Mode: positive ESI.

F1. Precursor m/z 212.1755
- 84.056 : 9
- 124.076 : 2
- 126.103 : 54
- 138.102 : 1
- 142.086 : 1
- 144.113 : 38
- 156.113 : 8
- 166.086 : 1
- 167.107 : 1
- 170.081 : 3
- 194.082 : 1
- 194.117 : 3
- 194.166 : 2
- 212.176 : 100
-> Ion C11H22N3O+, likely [M+H]+ of C11H21N3O; structure open. (p = 0.77). RT 3.4 min.
Assigned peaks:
- 84.056: C3H6N3+
- 126.103: C6H12N3+ (loss of C5H10O)
- 144.113: C6H14N3O+ (loss of C5H8)
- 156.113: C7H14N3O+ (loss of C4H8)
- 212.176: precursor

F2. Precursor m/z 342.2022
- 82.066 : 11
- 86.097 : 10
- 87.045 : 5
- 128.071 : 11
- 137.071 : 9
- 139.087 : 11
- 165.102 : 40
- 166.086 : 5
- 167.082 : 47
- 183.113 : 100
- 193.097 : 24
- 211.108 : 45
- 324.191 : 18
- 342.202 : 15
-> Composition C16H28N3O5+; not identified further. (p = 0.98). RT 3.4 min.
Assigned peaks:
- 82.066: C5H8N+
- 86.097: C5H12N+
- 87.045: C4H7O2+
- 128.071: C6H10NO2+
- 137.071: C7H9N2O+
- 139.087: C7H11N2O+
- 165.102: C9H13N2O+
- 166.086: C9H12NO2+
- 167.082: C8H11N2O2+
- 183.113: C9H15N2O2+
- 193.097: C10H13N2O2+
- 211.108: C10H15N2O3+
- 324.191: C16H26N3O4+ (loss of H2O)
- 342.202: precursor

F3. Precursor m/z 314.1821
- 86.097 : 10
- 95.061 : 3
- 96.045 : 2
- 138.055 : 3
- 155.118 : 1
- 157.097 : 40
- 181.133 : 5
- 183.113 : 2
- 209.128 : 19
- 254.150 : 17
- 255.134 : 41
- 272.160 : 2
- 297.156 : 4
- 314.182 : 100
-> Best formula C13H23N5O4 as [M+H]+; not identified further. RT 3.2 min.
Assigned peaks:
- 86.097: C5H12N+
- 95.061: C5H7N2+
- 96.045: C5H6NO+
- 138.055: C7H8NO2+
- 157.097: C7H13N2O2+
- 181.133: C10H17N2O+
- 183.113: C9H15N2O2+
- 209.128: C11H17N2O2+
- 254.150: C12H20N3O3+ (loss of CH4N2O)
- 255.134: C12H19N2O4+ (loss of CH5N3)
- 272.160: C12H22N3O4+ (loss of CH2N2)
- 297.156: C13H21N4O4+ (loss of NH3)
- 314.182: precursor

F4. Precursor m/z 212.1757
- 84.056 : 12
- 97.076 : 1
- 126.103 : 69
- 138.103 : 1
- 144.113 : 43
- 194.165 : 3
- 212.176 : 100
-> Ion C11H22N3O+, likely [M+H]+ of C11H21N3O; structure open. (p = 0.80). RT 3.3 min.
Assigned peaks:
- 84.056: C3H6N3+
- 126.103: C6H12N3+ (loss of C5H10O)
- 144.113: C6H14N3O+ (loss of C5H8)
- 194.165: C11H20N3+ (loss of H2O)
- 212.176: precursor

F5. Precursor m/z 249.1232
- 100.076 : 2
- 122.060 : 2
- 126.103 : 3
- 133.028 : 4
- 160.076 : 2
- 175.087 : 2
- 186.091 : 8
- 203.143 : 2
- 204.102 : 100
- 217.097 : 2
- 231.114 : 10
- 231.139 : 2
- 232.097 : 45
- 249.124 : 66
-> Composition C13H17N2O3+; not identified further. (p = 1.00). RT 3.3 min.
Assigned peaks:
- 133.028: C8H5O2+
- 186.091: C12H12NO+ (loss of CH5NO2)
- 204.102: C12H14NO2+ (loss of CH3NO)
- 231.114: C13H15N2O2+ (loss of H2O)
- 232.097: C13H14NO3+ (loss of NH3)
- 249.124: precursor

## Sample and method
Source given for the study: environmental samples
Instrument: Q Exactive
Preparation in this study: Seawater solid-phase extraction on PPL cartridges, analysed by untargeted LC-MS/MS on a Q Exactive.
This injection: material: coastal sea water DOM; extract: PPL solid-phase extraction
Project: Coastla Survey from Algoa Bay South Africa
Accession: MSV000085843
